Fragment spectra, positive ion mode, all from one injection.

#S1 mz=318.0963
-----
134.0962/12
213.0542/11
226.0856/10
254.0820/26
257.0663/13
272.0911/1000 [C15H14NO4+ loss of CH2O2]
273.0952/92
282.0753/116 [C16H12NO4+ loss of 2 H2O]
283.0786/13
290.0897/18
295.0956/13
300.0868/117 [C16H14NO5+ loss of H2O]
301.0915/11
318.0963/17 [C16H16NO6+ (precursor)]
-----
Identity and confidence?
C16H16NO6+; most likely C16H15NO6 as [M+H]+. No structure assigned. Confidence 0.96. Observed at 4.2 min.

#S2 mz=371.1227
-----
82.0649/16
129.0542/12
147.0639/11
241.1546/14
255.0644/27
272.0909/11
294.0752/75 [C17H12NO4+ loss of C2H7NO2]
308.0906/31
312.0855/22
336.0857/1000 [C19H14NO5+ loss of H2O + NH3]
337.0889/125
352.1168/14
353.1122/343 [C19H17N2O5+ loss of H2O]
354.0950/311
355.0993/38
371.1229/366 [C19H19N2O6+ (precursor)]
-----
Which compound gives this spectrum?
The ion is C19H19N2O6+. Confidence 0.97. Observed at 4.4 min.

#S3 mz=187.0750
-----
57.0701/267
67.0542/73 [C5H7+ loss of C7H4O2]
69.0698/96
81.0698/86
85.0283/154 [C4H5O2+ loss of C8H6]
88.0213/91
95.0853/127
102.0548/176
102.0911/204
119.9750/67
131.0853/189 [C10H11+ loss of C2O2]
141.0695/82 [C11H9+ loss of CH2O2]
144.0566/216 [C10H8O+•]
145.0645/789 [C10H9O+ loss of C2H2O]
146.0678/61
159.0801/633 [C11H11O+ loss of CO]
169.0642/68 [C12H9O+ loss of H2O]
187.0750/1000 [C12H11O2+ (precursor)]
-----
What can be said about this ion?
Tentative composition C12H11O2+. Confidence 0.81. Observed at 0.2 min.

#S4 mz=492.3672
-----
62.0602/76 [C2H8NO+]
85.0646/25 [C5H9O+]
113.0595/32 [C6H9O2+]
121.0645/13 [C8H9O+]
159.1166/14 [C12H15+]
161.1322/18 [C12H17+]
179.1060/15 [C11H15O2+]
215.1789/23 [C16H23+]
229.1946/13 [C17H25+]
253.1946/170 [C19H25+]
254.1992/20
257.0801/37
271.2051/28 [C19H27O+]
275.0903/13
283.2411/21 [C21H31+]
395.2933/46 [C27H39O2+ loss of C2H11NO3]
413.3040/16 [C27H41O3+ loss of C2H9NO2]
492.3672/1000 [C29H50NO5+ (precursor)]
-----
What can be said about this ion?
The ion is C29H50NO5+. Confidence 0.95. Observed at 3.9 min.

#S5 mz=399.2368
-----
95.0853/173 [C7H11+]
107.0853/221 [C8H11+]
121.0316/174
133.1009/194 [C10H13+]
183.1013/220 [C10H15O3+]
185.1322/221 [C14H17+]
201.1271/389 [C14H17O+ loss of C7H18O6]
243.1738/517
257.1896/231 [C18H25O+ loss of C3H10O6]
259.2055/187 [C18H27O+ loss of C3H8O6]
285.1841/394 [C19H25O2+ loss of C2H10O5]
299.1997/170 [C20H27O2+ loss of CH8O5]
303.1948/537 [C19H27O3+ loss of C2H8O4]
315.1946/277 [C20H27O3+ loss of CH8O4]
327.1947/422 [C21H27O3+ loss of H8O4]
345.2051/603 [C21H29O4+ loss of 3 H2O]
363.2157/1000 [C21H31O5+ loss of 2 H2O]
381.2274/257 [C21H33O6+ loss of H2O]
-----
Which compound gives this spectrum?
The ion is C21H35O7+. Confidence 0.99. Observed at 3.7 min.

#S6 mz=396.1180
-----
109.0395/176 [C5H5N2O+]
151.0727/38
201.1117/89
214.9937/37
270.0756/375 [C15H12NO4+ loss of C5H6N2O2]
271.0818/52
272.0671/121 [C15H12O5+•]
282.0754/587 [C16H12NO4+ loss of C4H6N2O2]
283.0795/55
310.0702/419 [C17H12NO5+ loss of C3H6N2O]
311.0745/43
335.1010/53 [C19H15N2O4+ loss of CH3NO2]
350.1126/329 [C19H16N3O4+ loss of CH2O2]
351.1176/38
378.1072/1000 [C20H16N3O5+ loss of H2O]
378.1942/38
379.1115/117
396.1173/491 [C20H18N3O6+ (precursor)]
-----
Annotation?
C20H18N3O6+; most likely C20H17N3O6 as [M+H]+. No structure assigned. Confidence 0.71. Observed at 3.8 min.

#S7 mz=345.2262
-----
69.0698/86 [C5H9+]
95.0853/100 [C7H11+]
118.0496/133
121.1009/154
137.0594/91 [C8H9O2+]
139.1114/1000 [C9H15O+]
145.1008/118 [C11H13+]
147.0801/87 [C10H11O+ loss of C8H22O5]
165.0906/318 [C10H13O2+ loss of C8H20O4]
183.1013/263 [C10H15O3+ loss of C8H18O3]
186.1121/869
187.1477/109 [C14H19+ loss of C4H14O6]
273.1844/180 [C18H25O2+ loss of H8O4]
291.1953/257 [C18H27O3+ loss of 3 H2O]
309.2062/428 [C18H29O4+ loss of 2 H2O]
310.0703/131
327.1923/97
328.0815/104
-----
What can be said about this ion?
C18H33O6+; most likely C18H32O6 as [M+H]+. No structure assigned. Likely class: Fatty Acyls. Confidence 0.93. Observed at 4.2 min.

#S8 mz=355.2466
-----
95.0854/188 [C7H11+]
107.0854/190 [C8H11+]
133.1009/208 [C10H13+]
185.1321/666 [C14H17+ loss of C6H18O5]
187.1478/376 [C14H19+ loss of C6H16O5]
189.1271/193 [C13H17O+ loss of C7H18O4]
199.1478/485
229.1582/916
241.1945/265 [C18H25+ loss of C2H10O5]
243.1737/195 [C17H23O+ loss of C3H12O4]
253.9977/234
258.1972/583 [C18H26O+•]
259.2046/370 [C18H27O+ loss of C2H8O4]
283.2047/202 [C20H27O+ loss of H8O4]
301.2153/1000 [C20H29O2+ loss of 3 H2O]
319.2260/429 [C20H31O3+ loss of 2 H2O]
328.0709/287
337.2371/760 [C20H33O4+ loss of H2O]
-----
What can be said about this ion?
C20H35O5+; most likely C20H34O5 as [M+H]+. No structure assigned. Likely class: Prenol lipids. Confidence 0.95. Observed at 4.3 min.

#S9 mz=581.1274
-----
203.0699/73 [C12H11O3+]
231.0647/220 [C13H11O4+]
259.0596/400 [C14H11O5+]
287.0545/238 [C15H11O6+]
389.1004/94 [C23H17O6+ loss of C6H8O7]
403.1166/215 [C24H19O6+ loss of C5H6O7]
405.0956/135 [C23H17O7+ loss of C6H8O6]
427.1177/130 [C26H19O6+ loss of C3H6O7]
431.1123/157 [C25H19O7+ loss of C4H6O6]
445.1279/122 [C26H21O7+ loss of C3H4O6]
455.1114/253 [C27H19O7+ loss of C2H6O6]
457.0809/108
459.1061/469 [C26H19O8+ loss of C3H6O5]
473.1221/395 [C27H21O8+ loss of C2H4O5]
475.0986/164
503.0946/86
517.1117/203 [C28H21O10+ loss of CH2O2 + H2O]
581.1274/1000 [C29H25O13+ (precursor)]
-----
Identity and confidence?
C29H25O13+; most likely C29H24O13 as [M+H]+. No structure assigned. Confidence 0.91. Observed at 4.4 min.

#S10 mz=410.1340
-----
83.0602/81 [C4H7N2+]
95.0601/24
113.0342/11
123.0550/385 [C6H7N2O+]
124.0587/13
270.0755/123 [C15H12NO4+ loss of C6H8N2O2]
271.0793/12
278.1599/11
282.0753/65 [C16H12NO4+ loss of C5H8N2O2]
310.0703/69 [C17H12NO5+ loss of C4H8N2O]
323.1017/23
364.1282/144 [C20H18N3O4+ loss of CH2O2]
365.1314/19
370.1614/30
377.0986/15
392.1228/1000 [C21H18N3O5+ loss of H2O]
393.1260/168
410.1331/305 [C21H20N3O6+ (precursor)]
-----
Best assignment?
Ion C21H20N3O6+; neutral C21H19N3O6, RDBE 14; structure open. Observed at 3.8 min.

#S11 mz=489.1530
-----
138.0224/34
156.0328/64
220.0636/37
236.0587/196 [C6H8F2N5O3+]
238.0745/258 [C6H10F2N5O3+]
254.0694/634
255.0725/31
256.0856/42
264.0531/140
272.0800/23
277.0855/30
282.0642/1000 [C11H5FN9+]
283.0649/56
300.0746/366 [C11H7FN9O+ loss of C8H12FNO3]
305.0800/99 [C9H11F2N6O4+ loss of C10H8N4]
427.1532/23
471.1426/51 [C19H17F2N10O3+ loss of H2O]
489.1530/192 [C19H19F2N10O4+ (precursor)]
-----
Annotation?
Level 4: C19H18F2N10O4 | [M+H]+. Observed at 2.7 min.

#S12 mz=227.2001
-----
55.0544/372 [C4H7+ loss of C10H20O2]
57.0701/545 [C4H9+ loss of C10H18O2]
69.0698/1000 [C5H9+ loss of C9H18O2]
71.0855/391 [C5H11+ loss of C9H16O2]
81.0697/493 [C6H9+ loss of C8H18O2]
83.0853/802 [C6H11+ loss of C8H16O2]
95.0853/512 [C7H11+ loss of C7H16O2]
97.1010/698 [C7H13+ loss of C7H14O2]
107.0852/365 [C8H11+ loss of C6H16O2]
109.1008/382 [C8H13+ loss of C6H14O2]
113.9634/998
121.1010/439
128.0340/407
131.9740/692
135.1166/466
167.0699/662
191.1789/447 [C14H23+ loss of 2 H2O]
209.1160/427
-----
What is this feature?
The ion is C14H27O2+. Confidence 1.00. Observed at 0.1 min.

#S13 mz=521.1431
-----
187.0751/55 [C12H11O2+]
203.0698/28
215.0698/119 [C13H11O3+]
217.0854/264 [C13H13O3+]
231.0646/66 [C13H11O4+]
233.0803/68 [C13H13O4+]
241.0490/30
243.0647/1000 [C14H11O4+]
244.0688/73
245.0802/164 [C14H13O4+]
259.0594/111 [C14H11O5+]
261.0752/451 [C14H13O5+]
262.0789/36
457.1275/50 [C27H21O7+ loss of CH2O2 + H2O]
459.1434/37
485.1218/126 [C28H21O8+ loss of 2 H2O]
503.1324/109 [C28H23O9+ loss of H2O]
521.1432/40 [C28H25O10+ (precursor)]
-----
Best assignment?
Tentative composition C28H25O10+. Confidence 0.81. Observed at 3.5 min.

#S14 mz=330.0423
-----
83.0125/26 [C4H3O2+]
154.0856/20
172.0964/36
243.0342/19
254.0263/47 [C14H8NO2S+ loss of C2H4O3]
255.0334/15
258.0571/20 [C14H12NO2S+ loss of C2O3]
262.0528/25
271.0292/91 [C14H9NO3S+•]
274.0526/53 [C14H12NO3S+ loss of C2O2]
284.0369/30 [C15H10NO3S+ loss of CH2O2]
286.0504/46
297.0627/30 [C16H11NO5+•]
302.0472/58 [C15H12NO4S+ loss of CO]
312.0316/69 [C16H10NO4S+ loss of H2O]
315.0187/273 [C15H9NO5S+•]
316.0215/28
330.0421/1000 [C16H12NO5S+ (precursor)]
-----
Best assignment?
C16H12NO5S+; most likely C16H11NO5S as [M+H]+. No structure assigned. Confidence 0.97. Observed at 3.8 min.

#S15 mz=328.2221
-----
70.0650/431 [C4H8N+]
72.0807/373 [C4H10N+]
86.0962/692 [C5H12N+]
89.0595/418
109.1011/121 [C8H13+]
116.0704/1000 [C5H10NO2+]
120.0805/402 [C8H10N+]
128.1066/204 [C7H14NO+]
133.0858/193
173.0483/102
183.1486/199 [C10H19N2O+ loss of C6H11NO3]
185.1645/498 [C10H21N2O+ loss of C6H9NO3]
213.1590/171 [C11H21N2O2+ loss of C5H9NO2]
259.0484/536
259.0734/52
264.8734/102
265.1522/95
277.0592/154
-----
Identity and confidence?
C16H30N3O4+; most likely C16H29N3O4 as [M+H]+. No structure assigned. Likely class: Carboxylic acids and derivatives. Confidence 0.98. Observed at 2.3 min.

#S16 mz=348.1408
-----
107.0854/35 [C8H11+]
109.1010/35 [C8H13+]
119.0853/34 [C9H11+]
121.1010/38
123.0437/37 [C7H7O2+]
133.1009/44 [C10H13+]
154.0495/35 [C7H8NO3+ loss of C9H15NaO3]
166.0471/46 [C6H9NNaO3+ loss of C10H14O3]
179.1040/33 [C9H16NaO2+ loss of C7H7NO4]
182.0444/261 [C8H8NO4+ loss of C8H15NaO2]
189.1634/55 [C14H21+ loss of C2H2NNaO6]
210.0369/98 [C7H9NNaO5+ loss of C9H14O]
304.1148/190 [C14H19NNaO5+ loss of C2H4O]
320.1458/36 [C15H23NNaO5+ loss of CO]
329.2102/63
330.1303/60 [C16H21NNaO5+ loss of H2O]
330.1694/176
348.1408/1000 [C16H23NNaO6+ (precursor)]
-----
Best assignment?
C16H23NNaO6+; most likely C16H23NO6 as [M+Na]+. No structure assigned. Confidence 0.98. Observed at 3.9 min.

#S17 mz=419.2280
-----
58.0653/1000 [C3H8N+]
86.0962/764 [C5H12N+]
115.0863/257 [C5H11N2O+]
118.0647/77 [C8H8N+]
120.0806/84 [C8H10N+]
141.0655/122 [C6H9N2O2+]
143.0813/585 [C6H11N2O2+]
146.0597/469 [C9H8NO+]
169.0605/165 [C7H9N2O3+]
171.1125/136 [C8H15N2O2+]
171.1489/138 [C9H19N2O+]
203.0812/302 [C11H11N2O2+]
228.1333/82 [C10H18N3O3+ loss of C11H13NO2]
256.1653/78 [C12H22N3O3+ loss of C9H9NO2]
288.1338/140 [C15H18N3O3+ loss of C6H13NO2]
306.1440/189 [C15H20N3O4+ loss of C6H11NO]
313.1863/152 [C14H25N4O4+ loss of C7H6O]
401.1913/211
-----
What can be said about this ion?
C21H31N4O5+; most likely C21H30N4O5 as [M+H]+. No structure assigned. Likely class: Carboxylic acids and derivatives. Confidence 0.93. Observed at 3.7 min.

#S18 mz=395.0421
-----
191.0698/106 [C11H11O3+]
201.0542/139 [C12H9O3+ loss of C5H6O6S]
203.0699/223 [C12H11O3+ loss of C5H4O6S]
219.0645/269 [C12H11O4+ loss of C5H4O5S]
229.0492/64 [C13H9O4+ loss of C4H6O5S]
231.0647/1000 [C13H11O4+ loss of C4H4O5S]
232.0680/96
247.0597/537 [C13H11O5+ loss of C4H4O4S]
248.0632/53
257.0444/64 [C14H9O5+ loss of C3H6O4S]
259.0597/738 [C14H11O5+ loss of C3H4O4S]
260.0630/74
275.0548/447 [C14H11O6+ loss of C3H4O3S]
285.0386/127 [C15H9O6+ loss of C2H6O3S]
299.0336/167
301.0316/91
349.0369/56 [C16H13O7S+ loss of CH2O2]
377.0313/89 [C17H13O8S+ loss of H2O]
-----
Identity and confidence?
C17H15O9S+; most likely C17H14O9S as [M+H]+. No structure assigned. Confidence 0.90. Observed at 3.3 min.

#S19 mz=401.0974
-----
86.0963/35
235.0595/37
255.0645/50 [C15H11O4+ loss of C4H6N2O4]
261.1455/66
280.0598/58 [C16H10NO4+ loss of C3H7NO4]
282.0755/250 [C16H12NO4+ loss of C3H5NO4]
300.0855/35
326.0651/559 [C17H12NO6+ loss of C2H5NO2]
327.0685/62
337.0811/1000 [C18H13N2O5+ loss of CH2O2 + H2O]
338.0838/122
344.0755/308 [C17H14NO7+ loss of C2H3NO]
345.0789/37
355.0916/394 [C18H15N2O6+ loss of CH2O2]
356.0949/50
383.0865/966 [C19H15N2O7+ loss of H2O]
384.0899/126
401.0971/824 [C19H17N2O8+ (precursor)]
-----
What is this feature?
C19H17N2O8+; most likely C19H16N2O8 as [M+H]+. No structure assigned. Confidence 0.74. Observed at 4.5 min.

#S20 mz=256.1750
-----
57.0701/124 [C4H9+ loss of C6H17NO6]
69.0699/92 [C5H9+ loss of C5H17NO6]
71.0855/92 [C5H11+ loss of C5H15NO6]
81.0697/119 [C6H9+ loss of C4H17NO6]
83.0853/77 [C6H11+ loss of C4H15NO6]
89.0595/1000 [C4H9O2+ loss of C6H17NO4]
95.0855/102 [C7H11+ loss of C3H15NO6]
97.1011/87 [C7H13+ loss of C3H13NO6]
100.0755/666
133.0856/645 [C6H13O3+ loss of C4H13NO3]
177.1130/77
180.0654/87
211.1073/90
220.0591/70
229.0860/123
239.0701/75
239.1016/94
239.1484/900 [C10H23O6+ loss of NH3]
-----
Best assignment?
The ion is C10H26NO6+. Confidence 0.96. Observed at 0.8 min.

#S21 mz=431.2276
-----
58.0653/1000 [C3H8N+]
84.0807/139 [C5H10N+]
115.0864/187 [C5H11N2O+]
132.0806/123 [C9H10N+]
143.0812/358 [C6H11N2O2+]
169.1333/120 [C9H17N2O+]
189.1019/177 [C11H13N2O+]
215.1385/121 [C10H19N2O3+]
217.0969/147 [C12H13N2O2+]
226.0968/182 [C13H12N3O+]
254.1168/297 [C16H16NO2+ loss of C6H15N3O3]
283.1433/188 [C17H19N2O2+ loss of C5H12N2O3]
302.1491/146 [C16H20N3O3+ loss of C6H11NO2]
310.1544/235 [C18H20N3O2+ loss of C4H11NO3]
311.1345/109 [C13H19N4O5+ loss of C9H12]
312.1345/81 [C17H18N3O3+ loss of C5H13NO2]
396.1905/101 [C22H26N3O4+ loss of H2O + NH3]
413.2173/294 [C22H29N4O4+ loss of H2O]
-----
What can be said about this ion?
C22H31N4O5+; most likely C22H30N4O5 as [M+H]+. No structure assigned. Likely class: Carboxylic acids and derivatives. Confidence 0.93. Observed at 3.5 min.
Chance of each structure for C22H30N4O5 [M+H]+: CC1C(=O)NC(CC(C)(C)O)C(=O)N(C)C(=Cc2ccccc2)C(=O)NCC(=O)N1C (in silico): 0.13; something else: 0.87

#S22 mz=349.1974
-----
81.0698/17 [C6H9+]
95.0854/15 [C7H11+]
107.0852/15 [C8H11+]
109.1009/19 [C8H13+]
119.0852/11 [C9H11+]
121.1009/13
123.0437/12 [C7H7O2+]
159.1164/12 [C12H15+ loss of C6H15NaO5]
182.0443/11
279.1307/18
303.0644/29
313.1781/12
313.2155/12
331.0594/33
331.1883/165 [C18H28NaO4+ loss of H2O]
331.2257/19
332.1907/23
349.1982/1000 [C18H30NaO5+ (precursor)]
-----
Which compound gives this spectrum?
C18H30NaO5+; most likely C18H30O5 as [M+Na]+. No structure assigned. Confidence 0.97. Observed at 4.0 min.

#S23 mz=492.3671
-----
62.0602/62 [C2H8NO+]
71.0491/29 [C4H7O+]
85.0647/31 [C5H9O+]
95.0854/24 [C7H11+]
113.0596/38 [C6H9O2+]
159.1163/22 [C12H15+]
161.1319/22 [C12H17+]
215.1795/22 [C16H23+]
253.1947/168 [C19H25+]
271.2053/27 [C19H27O+]
283.2412/25 [C21H31+]
314.0489/30
315.0504/61
359.0396/35
377.0511/65
395.2937/49 [C27H39O2+ loss of C2H11NO3]
474.0668/54
492.3675/1000 [C29H50NO5+ (precursor)]
-----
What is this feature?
The ion is C29H50NO5+. Confidence 0.95. Observed at 4.4 min.

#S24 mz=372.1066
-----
227.0703/10
255.0644/95 [C15H11O4+ loss of C4H7NO3]
256.0681/11
294.0752/102 [C17H12NO4+ loss of C2H6O3]
295.0786/13
308.0908/47 [C18H14NO4+ loss of CH2O2 + H2O]
313.0632/100
331.0740/26
336.0857/1000 [C19H14NO5+ loss of 2 H2O]
337.0576/27
337.0939/117 [C19H15NO5+•]
354.0960/803 [C19H16NO6+ loss of H2O]
354.1268/31
355.0669/28
355.0992/86
372.1067/530 [C19H18NO7+ (precursor)]
-----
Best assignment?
C19H18NO7+; most likely C19H17NO7 as [M+H]+. No structure assigned. Confidence 0.74. Observed at 4.7 min.

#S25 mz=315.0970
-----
58.0653/13
186.0783/22
255.0643/24
274.0707/22
282.0626/16
297.0862/1000 [C16H13N2O4+ loss of H2O]
298.0894/105
315.0966/324 [C16H15N2O5+ (precursor)]
-----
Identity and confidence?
Tentative composition C16H15N2O5+. Confidence 0.66. Observed at 4.0 min.

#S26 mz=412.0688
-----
201.0542/100 [C12H9O3+]
203.0699/136 [C12H11O3+]
219.0648/202 [C12H11O4+ loss of C5H7NO5S]
229.0492/68 [C13H9O4+ loss of C4H9NO5S]
231.0648/1000 [C13H11O4+ loss of C4H7NO5S]
232.0682/97
247.0597/538 [C13H11O5+ loss of C4H7NO4S]
257.0442/65 [C14H9O5+ loss of C3H9NO4S]
259.0597/896 [C14H11O5+ loss of C3H7NO4S]
260.0629/91
275.0548/533 [C14H11O6+ loss of C3H7NO3S]
276.0580/58
285.0388/174 [C15H9O6+ loss of C2H9NO3S]
303.0523/70 [C12H15O7S+ loss of C5H3NO2]
349.0366/96 [C16H13O7S+ loss of CH5NO2]
377.0316/500 [C17H13O8S+ loss of H2O + NH3]
378.0352/59
395.0421/59 [C17H15O9S+ loss of NH3]
-----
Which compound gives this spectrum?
C17H18NO9S+; most likely C17H14O9S as [M+NH4]+. No structure assigned. Confidence 0.93. Observed at 3.3 min.

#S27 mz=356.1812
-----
55.0545/36
56.0497/32
70.0287/35
72.0807/504 [C4H10N+]
81.0697/15
95.0853/14
98.0599/57 [C5H8NO+]
114.0911/1000 [C6H12NO+]
115.0944/41
121.1011/18
142.0860/260 [C7H12NO2+]
155.0810/21
169.0964/15
190.0529/33
197.0921/38
215.1021/109 [C9H15N2O4+ loss of C7H11NO2]
297.9922/23
338.1690/44
-----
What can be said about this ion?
The ion is C16H26N3O6+. Confidence 0.95. Observed at 2.7 min.

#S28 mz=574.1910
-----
136.0619/57
217.0856/256 [C13H13O3+]
233.0795/32
235.0960/189 [C13H15O4+]
243.0643/96 [C14H11O4+]
261.0754/1000 [C14H13O5+]
262.0782/61
279.0859/260 [C14H15O6+]
280.0880/18
283.0570/185
291.0517/48
309.0640/15
315.0468/355
317.0319/17
335.0440/107
415.2294/14
533.1158/84
551.1200/34
-----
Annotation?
The ion is C28H32NO12+. This ion alone may not settle the call. Confidence 0.95. Observed at 3.5 min.

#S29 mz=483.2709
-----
151.0724/258 [C7H12NaO2+]
152.0756/8
153.0880/47 [C7H14NaO2+]
163.0724/21 [C8H12NaO2+]
181.0830/32 [C8H14NaO3+]
183.0988/38 [C8H16NaO3+]
213.1088/20 [C9H18NaO4+]
255.0642/16 [C15H11O4+]
271.0596/178
272.0632/20
273.0748/10
315.0861/23
421.1281/14
437.0807/8
453.1516/23
465.1465/8
465.2552/11
483.2702/1000 [C27H40NaO6+ (precursor)]
-----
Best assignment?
The ion is C27H40NaO6+. This ion alone may not settle the call. Confidence 0.97. Observed at 4.4 min.

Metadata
Species: Alternaria
Instrument: Q Exactive
Sample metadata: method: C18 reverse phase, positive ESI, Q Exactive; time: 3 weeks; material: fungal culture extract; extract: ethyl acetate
Study: Chemical and Genetic Fungal Diversity
Tags: LCMS, ALTERNARIA
MassIVE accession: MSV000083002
